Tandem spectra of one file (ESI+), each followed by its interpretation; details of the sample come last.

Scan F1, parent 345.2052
- 161.0585, 23 C10H9O2+
- 175.0730, 19
- 193.1212, 74 C12H17O2+
- 199.0748, 23 C13H11O2+
- 201.0546, 25 C12H9O3+
- 209.0940, 20
- 213.0903, 21 C14H13O2+
- 217.1224, 41 C14H17O2+
- 231.1370, 79 C15H19O2+
- 232.1434, 21 C15H20O2+•
- 233.1518, 36 C15H21O2+
- 243.1383, 24 C16H19O2+
- 245.1530, 21 C16H21O2+
- 257.1523, 40 C17H21O2+ (loss of C4H8O2)
- 259.1689, 44 C17H23O2+ (loss of C4H6O2)
- 283.1706, 27
- 285.1481, 24 C18H21O3+ (loss of C3H8O)
- 285.1857, 48
- 294.1591, 36 C20H22O2+•
- 299.2002, 27 C20H27O2+ (loss of CH2O2)
- 309.1841, 25 C21H25O2+ (loss of 2 H2O)
- 327.1936, 100 C21H27O3+ (loss of H2O)
-> The ion is C21H29O4+. tR 3.6 min.

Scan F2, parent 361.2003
- 119.0829, 27
- 123.0435, 39 C7H7O2+
- 147.0803, 20 C10H11O+
- 165.0896, 21 C10H13O2+
- 189.0909, 23 C12H13O2+
- 191.1049, 31 C12H15O2+
- 199.0750, 29 C13H11O2+
- 213.0529, 22
- 215.1046, 31 C14H15O2+
- 222.1140, 32
- 227.0704, 22
- 241.1222, 58 C16H17O2+
- 242.1297, 35 C16H18O2+•
- 244.0962, 26
- 269.1159, 64
- 270.1182, 24
- 283.1307, 23 C18H19O3+ (loss of C3H10O2)
- 287.1268, 100 C17H19O4+ (loss of C4H10O)
- 288.1290, 21
- 297.1854, 89 C20H25O2+ (loss of CH2O2 + H2O)
- 325.1766, 42 C21H25O3+ (loss of 2 H2O)
- 346.2747, 25
-> Likely formula C21H28O5 ([M+H]+, ion C21H29O5+). tR 4.1 min.
Structure candidates for C21H28O5 [M+H]+, most likely first: CCCC(O)Cc1cc(O)c2c(c1)OC(C)(C)C1CCC(C(=O)O)=CC21, p=0.09 | CCCCC(O)c1cc(O)c2c(c1)OC(C)(C)C1CCC(C(=O)O)=CC21, p=0.06 | C=C(C)C1CCC(C(=O)O)=CC1c1c(O)cc(CCC(O)CC)cc1O, p=0.04 | CCC(O)CCc1cc(O)c2c(c1)OC(C)(C)C1CCC(C(=O)O)=CC21 (in silico), p=0.04 | something else, p=0.77

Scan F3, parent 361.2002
- 119.0852, 27 C9H11+
- 123.0441, 45 C7H7O2+
- 145.0652, 25 C10H9O+
- 147.0441, 24 C9H7O2+
- 165.0876, 35
- 173.0588, 28 C11H9O2+
- 191.1063, 65 C12H15O2+
- 194.1156, 54
- 199.0748, 36 C13H11O2+
- 213.0539, 41
- 222.1118, 60
- 223.1098, 25
- 227.0700, 27
- 229.1193, 42 C15H17O2+
- 241.1213, 84 C16H17O2+
- 242.1270, 30
- 257.1128, 24
- 268.1328, 25
- 269.1163, 67
- 287.1274, 100 C17H19O4+ (loss of C4H10O)
- 297.1855, 86 C20H25O2+ (loss of CH2O2 + H2O)
- 325.1781, 43 C21H25O3+ (loss of 2 H2O)
-> Likely formula C21H28O5 ([M+H]+, ion C21H29O5+). tR 4.0 min.
Structure candidates for C21H28O5 [M+H]+, most likely first: CCCC(O)Cc1cc(O)c2c(c1)OC(C)(C)C1CCC(C(=O)O)=CC21, p=0.09 | CCCCC(O)c1cc(O)c2c(c1)OC(C)(C)C1CCC(C(=O)O)=CC21, p=0.06 | C=C(C)C1CCC(C(=O)O)=CC1c1c(O)cc(CCC(O)CC)cc1O, p=0.04 | CCC(O)CCc1cc(O)c2c(c1)OC(C)(C)C1CCC(C(=O)O)=CC21 (in silico), p=0.04 | something else, p=0.77

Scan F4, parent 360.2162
- 177.0883, 11
- 185.0963, 10 C13H13O+
- 194.1160, 69 C11H16NO2+
- 195.1183, 12
- 205.0853, 18 C12H13O3+
- 220.0966, 13 C12H14NO3+
- 222.1114, 100 C12H16NO3+
- 223.1117, 17
- 224.1243, 11
- 236.1263, 14 C13H18NO3+
- 244.0939, 21 C14H14NO3+
- 248.1254, 12 C14H18NO3+
- 251.1062, 20
- 274.1407, 10 C16H20NO3+ (loss of C5H10O)
- 286.1437, 10 C17H20NO3+ (loss of C4H10O)
- 287.1260, 15 C17H19O4+ (loss of C4H11N)
- 299.1494, 11 C18H21NO3+•
- 300.1579, 33 C18H22NO3+ (loss of C3H8O)
- 317.1600, 12 C18H23NO4+•
- 324.1952, 24 C21H26NO2+ (loss of 2 H2O)
- 325.1799, 11 C21H25O3+ (loss of H2O + NH3)
- 342.2043, 25 C21H28NO3+ (loss of H2O)
-> The ion is C21H30NO4+. tR 3.9 min.

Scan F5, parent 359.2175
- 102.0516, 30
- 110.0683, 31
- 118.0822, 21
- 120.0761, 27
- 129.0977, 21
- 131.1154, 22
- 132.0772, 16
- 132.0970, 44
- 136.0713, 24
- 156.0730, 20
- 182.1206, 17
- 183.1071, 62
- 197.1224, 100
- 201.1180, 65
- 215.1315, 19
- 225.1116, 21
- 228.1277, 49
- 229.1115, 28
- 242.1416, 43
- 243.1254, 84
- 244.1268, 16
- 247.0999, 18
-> Not annotated. tR 2.4 min.

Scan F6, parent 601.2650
- 120.0814, 5
- 166.0847, 3
- 243.1120, 8 C14H15N2O2+
- 249.0947, 2
- 255.1132, 3
- 268.0955, 2
- 271.1436, 6 C16H19N2O2+
- 283.1078, 3
- 285.1231, 13 C16H17N2O3+
- 286.1234, 3
- 295.1048, 3
- 297.1236, 8
- 298.1247, 4
- 299.1386, 100 C17H19N2O3+
- 300.1420, 34
- 301.1212, 5 C21H17O2+
- 301.1493, 8 C12H21N4O5+
- 303.1325, 10 C16H19N2O4+
- 304.1372, 2
- 313.1539, 3
- 581.2429, 7
- 582.2385, 4
-> Likely formula C33H36N4O7 ([M+H]+, ion C33H37N4O7+). Likely class: Tetrapyrroles and derivatives. tR 4.0 min.

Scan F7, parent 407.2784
- 105.0698, 13 C8H9+
- 119.0859, 16 C9H11+
- 147.1163, 17 C11H15+
- 157.1008, 15 C12H13+
- 159.1164, 21 C12H15+
- 171.1160, 13 C13H15+
- 183.1163, 13 C14H15+
- 197.1320, 27 C15H17+
- 199.1474, 29 C15H19+
- 209.1315, 16 C16H17+
- 211.1477, 22 C16H19+
- 213.1630, 48 C16H21+
- 225.1617, 15
- 227.1413, 12
- 243.1373, 70
- 244.1405, 19
- 245.1534, 15 C16H21O2+
- 307.2415, 53 C23H31+
- 335.2359, 31 C24H31O+ (loss of H8O4)
- 353.2464, 100 C24H33O2+ (loss of 3 H2O)
- 354.2499, 27
- 371.2563, 18 C24H35O3+ (loss of 2 H2O)
-> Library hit: 3-alpha-7-beta-12-keto; C24H38O5; [M+H]+; CC(CCC(=O)O)C1CCC2C3C(O)CC4CC(O)CCC4(C)C3CC(=O)C12C. Class: Steroids and steroid derivatives. tR 3.7 min.

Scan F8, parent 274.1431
- 92.0558, 7
- 105.0684, 8 C8H9+
- 112.0757, 9 C6H10NO+
- 113.0295, 8
- 115.0530, 37 C9H7+
- 120.0577, 6
- 123.0437, 31 C7H7O2+
- 133.0665, 13
- 143.0483, 24 C10H7O+
- 145.1031, 6
- 147.0437, 27 C9H7O2+
- 148.0447, 9
- 149.0250, 6
- 161.0582, 49 C10H9O2+
- 162.0611, 12
- 171.0422, 27 C11H7O2+
- 172.0467, 8
- 189.0533, 100 C11H9O3+ (loss of C5H11N)
- 190.0585, 17
- 207.0885, 8
- 215.1004, 6
- 274.1450, 16 C16H20NO3+ (precursor)
-> The ion is C16H20NO3+. tR 3.3 min.

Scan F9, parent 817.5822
- 117.0665, 3
- 213.1635, 3
- 229.1555, 3
- 241.1933, 4 C18H25+
- 245.1562, 3
- 248.1735, 4
- 259.1702, 4
- 299.1345, 4
- 337.2488, 5 C24H33O+
- 355.1565, 3
- 355.2622, 100 C24H35O2+
- 356.2655, 34
- 357.2693, 8
- 372.2538, 3
- 373.2724, 58 C24H37O3+
- 374.2765, 20
- 375.2834, 3
- 383.1833, 3
- 392.2968, 3
- 413.1842, 3
- 583.2548, 3
- 622.2219, 3
-> The ion is C48H81O10+. Likely class: Steroids and steroid derivatives. tR 4.2 min.
Structure candidates for C24H40O5 [2M+H]+, most likely first: cholic acid, CC(CCC(=O)O)C1CCC2C3C(O)CC4CC(O)CCC4(C)C3CC(O)C12C, p=0.30 | something else, p=0.70

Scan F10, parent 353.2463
- 119.0844, 34 C9H11+
- 143.0843, 78 C11H11+
- 145.1007, 62 C11H13+
- 157.1013, 59 C12H13+
- 169.1008, 47 C13H13+
- 170.1090, 32 C13H14+•
- 183.1152, 100 C14H15+
- 185.1316, 91 C14H17+
- 196.1222, 39 C15H16+•
- 198.1337, 36
- 209.1317, 91 C16H17+
- 210.1401, 34 C16H18+•
- 225.1629, 56 C17H21+
- 227.1434, 51 C16H19O+
- 235.1478, 54 C18H19+
- 245.1503, 73
- 253.1604, 62
- 293.1873, 35 C21H25O+ (loss of C3H8O)
- 297.1811, 47 C20H25O2+ (loss of C4H8)
- 311.2010, 38 C21H27O2+ (loss of C3H6)
- 335.2344, 31 C24H31O+ (loss of H2O)
- 353.2487, 38 C24H33O2+ (precursor)
-> The ion is C24H33O2+. Likely class: Steroids and steroid derivatives. May be an in-source fragment. tR 3.7 min.

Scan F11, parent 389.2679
- 133.1013, 31 C10H13+
- 143.0854, 26 C11H11+
- 145.1009, 29 C11H13+
- 157.1002, 48 C12H13+
- 169.0999, 31 C13H13+
- 175.1103, 28 C12H15O+
- 183.1171, 31 C14H15+
- 185.1315, 40 C14H17+
- 197.1315, 37 C15H17+
- 209.1309, 28 C16H17+
- 225.1635, 25 C17H21+
- 227.1429, 27 C16H19O+
- 229.1564, 25 C16H21O+
- 235.1461, 28
- 243.1370, 41 C16H19O2+
- 245.1528, 48 C16H21O2+
- 253.1574, 25
- 317.2246, 28 C24H29+ (loss of H8O4)
- 335.2350, 94 C24H31O+ (loss of 3 H2O)
- 353.2457, 100 C24H33O2+ (loss of 2 H2O)
- 354.2499, 33
- 371.2558, 35 C24H35O3+ (loss of H2O)
-> The ion is C24H37O4+. Likely class: Steroids and steroid derivatives. tR 3.7 min.

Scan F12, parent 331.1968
- 101.0690, 10
- 113.0676, 7
- 129.0643, 16 C5H9N2O2+
- 132.1000, 8
- 141.0657, 22 C6H9N2O2+
- 141.1000, 15
- 142.1222, 7 C8H16NO+
- 143.1150, 7
- 145.0596, 8 C5H9N2O3+
- 152.1062, 22 C9H14NO+
- 155.0818, 6 C7H11N2O2+
- 169.1316, 16 C9H17N2O+
- 185.1661, 9
- 187.1437, 20 C9H19N2O2+
- 196.1431, 100 C10H18N3O+
- 197.1278, 96 C10H17N2O2+
- 198.1320, 9
- 203.1373, 7 C9H19N2O3+
- 214.1534, 32 C10H20N3O2+
- 215.1380, 12 C10H19N2O3+
- 224.1380, 10 C11H18N3O2+
- 313.1883, 13
-> Likely formula C14H26N4O5 ([M+H]+, ion C14H27N4O5+). tR 0.6 min.
Structure candidates for C14H26N4O5 [M+H]+, most likely first: Gln-Leu-Ala, CC(C)CC(NC(=O)C(N)CCC(N)=O)C(=O)NC(C)C(=O)O, p=0.45 | Gln-Ile-Ala, CCC(C)C(NC(=O)C(N)CCC(N)=O)C(=O)NC(C)C(=O)O, p=0.11 | something else, p=0.44

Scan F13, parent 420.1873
- 113.0700, 5 C5H9N2O+
- 120.0789, 5 C8H10N+
- 130.0644, 5 C9H8N+
- 131.0799, 6 C5H11N2O2+
- 132.0802, 18 C9H10N+
- 136.0735, 7
- 142.1231, 4
- 144.0795, 10 C10H10N+
- 150.0573, 5
- 158.0796, 3
- 159.0907, 100 C10H11N2+
- 160.0942, 11
- 170.0592, 8 C11H8NO+
- 187.0864, 13 C11H11N2O+
- 187.1457, 4
- 203.0825, 4
- 216.1109, 13 C12H14N3O+
- 244.1077, 15 C13H14N3O2+
- 245.0906, 43 C13H13N2O3+
- 246.0941, 5
- 262.1167, 9 C13H16N3O3+
- 263.1180, 3
-> Likely formula C19H25N5O6 ([M+H]+, ion C19H26N5O6+). Likely class: Polypeptides. tR 2.2 min.
Structure candidates for C19H25N5O6 [M+H]+, most likely first: CC(O)C(N)C(=O)NCC(=O)NC(Cc1c[nH]c2ccccc12)C(=O)NCC(=O)O (in silico), p=0.08 | CC(O)C(NC(=O)CN)C(=O)NC(Cc1c[nH]c2ccccc12)C(=O)NCC(=O)O (in silico), p=0.03 | something else, p=0.89

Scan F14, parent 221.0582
- 93.0404, 9
- 103.0531, 20 C8H7+
- 107.0599, 26 C6H7N2+
- 108.0675, 81 C6H8N2+•
- 109.0704, 13
- 118.0426, 9
- 120.0804, 81 C8H10N+
- 132.0641, 11
- 136.0859, 12
- 137.0971, 8
- 144.9809, 10
- 158.0582, 20 C8H6N4+•
- 159.0765, 13
- 159.8326, 9
- 170.0708, 11 C10H8N3+ (loss of H2ClN)
- 173.1296, 12
- 184.0786, 9
- 185.0818, 70 C10H9N4+ (loss of HCl)
- 186.0891, 100 C10H10N4+•
- 187.0892, 14
- 209.1305, 11
- 221.0580, 38 C10H10ClN4+ (precursor)
-> Ion formula probably C10H10ClN4+. tR 0.7 min.

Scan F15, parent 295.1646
- 91.0540, 10 C7H7+
- 107.0490, 2
- 118.0639, 2
- 119.0486, 23 C8H7O+
- 120.0520, 3
- 136.0755, 100 C8H10NO+
- 137.0783, 12
-> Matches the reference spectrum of H-Tyr-Leu-OH. Formula C15H22N2O4, ion [M+H]+, structure CC(C)CC(NC(=O)C(N)Cc1ccc(O)cc1)C(=O)O. Alternative with the same formula: H-Tyr-Ile-OH (CCC(C)C(NC(=O)C(N)Cc1ccc(O)cc1)C(=O)O). (Organic acids and derivatives > Carboxylic acids and derivatives). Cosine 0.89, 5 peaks. tR 2.2 min.

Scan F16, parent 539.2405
- 162.0210, 9 C5H8NO3S+
- 162.0734, 8
- 163.0753, 6 C10H11O2+
- 187.0747, 10 C12H11O2+
- 193.1217, 9 C12H17O2+
- 245.1144, 7 C15H17O3+
- 245.1520, 8 C16H21O2+
- 257.1556, 12 C14H25O2S+
- 283.1364, 7
- 283.1691, 8
- 297.1856, 30 C17H29O2S+
- 298.1892, 7
- 299.1985, 11 C20H27O2+
- 315.1953, 7
- 316.1961, 6
- 325.1798, 17
- 343.1884, 100
- 344.1931, 30
- 361.2014, 21
- 365.2843, 8
- 393.1711, 11 C21H29O5S+
- 522.2121, 13 C26H36NO8S+ (loss of NH3)
-> The ion is C26H39N2O8S+. tR 3.5 min.

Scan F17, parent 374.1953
- 191.0692, 14 C11H11O3+
- 194.1176, 24 C11H16NO2+
- 206.0779, 15
- 222.1117, 100 C12H16NO3+
- 223.1135, 12
- 246.1480, 13 C15H20NO2+
- 258.0740, 23 C14H12NO4+
- 258.1089, 14
- 259.0575, 23 C14H11O5+
- 260.1282, 13 C15H18NO3+
- 263.1489, 14 C15H21NO3+•
- 264.1565, 19 C15H22NO3+
- 272.1277, 12 C16H18NO3+
- 274.0703, 53 C14H12NO5+
- 275.0712, 15
- 286.1436, 27 C17H20NO3+ (loss of C4H8O2)
- 310.1793, 24 C20H24NO2+ (loss of CH2O2 + H2O)
- 314.1379, 18 C18H20NO4+ (loss of C3H8O)
- 328.1893, 27 C20H26NO3+ (loss of CH2O2)
- 331.1407, 37 C18H21NO5+•
- 332.1471, 31 C18H22NO5+ (loss of C3H6)
- 356.1839, 21 C21H26NO4+ (loss of H2O)
-> Likely formula C21H27NO5 ([M+H]+, ion C21H28NO5+). tR 3.9 min.

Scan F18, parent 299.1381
- 170.0944, 16 C12H12N+
- 197.1054, 29 C13H13N2+
- 199.1200, 15
- 211.0857, 14 C13H11N2O+ (loss of C4H8O2)
- 211.1234, 58 C14H15N2+ (loss of C3H4O3)
- 212.1297, 49 C14H16N2+•
- 213.1337, 22
- 225.1013, 100 C14H13N2O+ (loss of C3H6O2)
- 226.1057, 26
- 227.1157, 15 C14H15N2O+ (loss of C3H4O2)
- 239.1183, 63 C15H15N2O+ (loss of C2H4O2)
- 240.1242, 24
- 253.1323, 17 C16H17N2O+ (loss of CH2O2)
- 254.1168, 29 C16H16NO2+ (loss of CH3NO)
- 255.1121, 15 C15H15N2O2+ (loss of C2H4O)
- 256.1203, 16 C15H16N2O2+•
- 271.1432, 96 C16H19N2O2+ (loss of CO)
- 272.1453, 30
- 283.1053, 20 C16H15N2O3+ (loss of CH4)
- 284.1140, 27 C16H16N2O3+•
- 286.0469, 14
- 299.1382, 96 C17H19N2O3+ (precursor)
-> The ion is C17H19N2O3+. tR 3.5 min.

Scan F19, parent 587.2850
- 297.1228, 8 C17H17N2O3+
- 299.1369, 14 C17H19N2O3+
- 344.1739, 19 C22H22N3O+
- 346.1898, 25 C22H24N3O+
- 347.1915, 8
- 348.2058, 17 C22H26N3O+
- 360.2062, 30 C23H26N3O+
- 390.1812, 26
- 392.1957, 9
- 403.1912, 14
- 404.1942, 31 C24H26N3O3+
- 405.1990, 11
- 406.2110, 17 C24H28N3O3+
- 419.2184, 21
- 420.2225, 11 C22H32N2O6+•
- 421.2303, 16 C22H33N2O6+
- 462.2002, 100 C26H28N3O5+
- 463.2070, 93 C28H31O6+
- 464.2136, 98 C26H30N3O5+
- 465.2199, 57 C26H31N3O5+•
- 466.2264, 19
- 587.2861, 22 C33H39N4O6+ (precursor)
-> Likely formula C33H38N4O6 ([M+H]+, ion C33H39N4O6+). Likely class: Tetrapyrroles and derivatives. tR 3.5 min.
Structure candidates for C33H38N4O6 [M+H]+, most likely first: C=CC1=C(C)C(Cc2[nH]c(C=c3[nH]c(=CC4=NC(=O)C(C)C4=CC)c(C)c3CCC(=O)O)c(CCC(=O)O)c2C)NC1=O, p=0.30 | something else, p=0.70

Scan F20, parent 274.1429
- 105.0686, 4
- 115.0544, 22 C9H7+
- 116.0571, 4
- 119.0473, 4 C8H7O+
- 119.0839, 4 C9H11+
- 123.0434, 24 C7H7O2+
- 124.0491, 6
- 133.0642, 33 C9H9O+
- 134.0677, 7
- 143.0496, 21
- 144.0506, 7
- 147.0432, 24 C9H7O2+
- 151.0988, 7
- 152.1060, 8 C9H14NO+
- 153.1092, 4
- 161.0595, 21 C10H9O2+
- 162.0613, 4
- 171.0431, 22 C11H7O2+
- 172.0517, 4
- 189.0543, 100 C11H9O3+ (loss of C5H11N)
- 190.0574, 16
- 274.1443, 20 C16H20NO3+ (precursor)
-> The ion is C16H20NO3+. tR 3.3 min.

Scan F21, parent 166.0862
- 91.0540, 3 C7H7+ benzyl/tropylium
- 93.0701, 3 C7H9+ (piece *Cc1ccccc1)
- 102.0465, 3
- 103.0544, 97 C8H7+ (loss of CH5NO2)
- 104.0572, 9
- 107.0487, 3 C7H7O+ (loss of C2H5NO)
- 118.0648, 3 C8H8N+ (loss of CH4O2)
- 119.0723, 4
- 120.0809, 100 C8H10N+ phenylalanine immonium
- 121.0839, 11
-> [M+H]+ of Phenylalanine (C9H11NO2); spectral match. NC(Cc1ccccc1)C(=O)O Stereochemistry is not determined. Compound class: Carboxylic acids and derivatives. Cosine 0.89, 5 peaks. tR 0.5 min.

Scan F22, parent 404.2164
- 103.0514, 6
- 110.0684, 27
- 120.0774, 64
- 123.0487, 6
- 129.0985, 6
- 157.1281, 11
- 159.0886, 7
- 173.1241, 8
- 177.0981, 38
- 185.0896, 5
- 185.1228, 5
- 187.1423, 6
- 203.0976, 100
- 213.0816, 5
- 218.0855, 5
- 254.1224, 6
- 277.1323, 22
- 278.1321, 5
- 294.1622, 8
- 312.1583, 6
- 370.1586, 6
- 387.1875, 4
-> Not annotated. tR 2.3 min.

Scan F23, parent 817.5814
- 159.1159, 2
- 213.1619, 3
- 245.1529, 5 C16H21O2+
- 337.2510, 6 C24H33O+
- 355.2622, 100 C24H35O2+
- 356.2660, 30
- 357.2679, 3
- 373.2725, 55 C24H37O3+
- 374.2762, 14
- 375.2787, 3
-> The ion is C48H81O10+. Likely class: Steroids and steroid derivatives. tR 4.1 min.
Structure candidates for C24H40O5 [2M+H]+, most likely first: cholic acid, CC(CCC(=O)O)C1CCC2C3C(O)CC4CC(O)CCC4(C)C3CC(O)C12C, p=0.30 | something else, p=0.70

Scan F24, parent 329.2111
- 149.0578, 9 C9H9O2+
- 161.0577, 12 C10H9O2+
- 163.0741, 9 C10H11O2+
- 173.0952, 9 C12H13O+
- 187.0751, 12 C12H11O2+
- 191.1415, 8 C13H19O+
- 193.1211, 82 C12H17O2+
- 199.0740, 8 C13H11O2+
- 207.1364, 10 C13H19O2+
- 213.0902, 9 C14H13O2+
- 217.1211, 100 C14H17O2+
- 218.1247, 14
- 219.1338, 10
- 231.1370, 33 C15H19O2+ (loss of C6H10O)
- 233.1525, 14 C15H21O2+ (loss of C6H8O)
- 245.1517, 14 C16H21O2+ (loss of C5H8O)
- 257.1523, 13 C17H21O2+ (loss of C4H8O)
- 259.1681, 11 C17H23O2+ (loss of C4H6O)
- 269.1525, 13 C18H21O2+ (loss of C3H8O)
- 301.2145, 9 C20H29O2+ (loss of CO)
- 311.2015, 14
- 329.2092, 22 C21H29O3+ (precursor)
-> The ion is C21H29O3+. tR 4.1 min.

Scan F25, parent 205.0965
- 91.0530, 3 C7H7+
- 115.0534, 33 C9H7+ (loss of C2H6N2O2)
- 116.0571, 4
- 117.0573, 20 C8H7N+•
- 118.0648, 95 C8H8N+ (piece *c1c[nH]c2ccccc12)
- 119.0674, 9
- 130.0647, 22 C9H8N+ indolylmethyl (quinolinium)
- 131.0683, 3
- 132.0802, 27 C9H10N+ (piece *Cc1c[nH]c2ccccc12)
- 140.0471, 3
- 142.0645, 26 C10H8N+ (loss of CH5NO2)
- 143.0721, 55 C10H9N+•
- 144.0796, 45 C10H10N+ (loss of CH3NO2)
- 145.0832, 5
- 146.0596, 100 C9H8NO+ (loss of C2H5NO)
- 147.0626, 16
- 155.0598, 5
- 159.0923, 15
- 170.0592, 22 C11H8NO+ (loss of H2O + NH3)
- 171.0626, 5
- 188.0698, 16 C11H10NO2+ (loss of NH3)
- 189.0716, 5
-> C11H12N2O2, seen as [M+H]+. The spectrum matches Tryptophan, NC(Cc1c[nH]c2ccccc12)C(=O)O (MSI level 2). (Organoheterocyclic compounds / Indoles and derivatives). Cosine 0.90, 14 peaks. tR 0.9 min.

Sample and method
Source: Homo sapiens
Instrument: maXis
Preparation in this study: C18 reversed-phase LC-MS/MS, positive polarity, maXis instrument.
Sample metadata: clinical group: inflammatory bowel disease; method: C18 LC-MS/MS, positive mode, maXis; material: stool
Dataset: IBD Biobank Stool Samples - C18-LC-MS/MS Positive Polarity
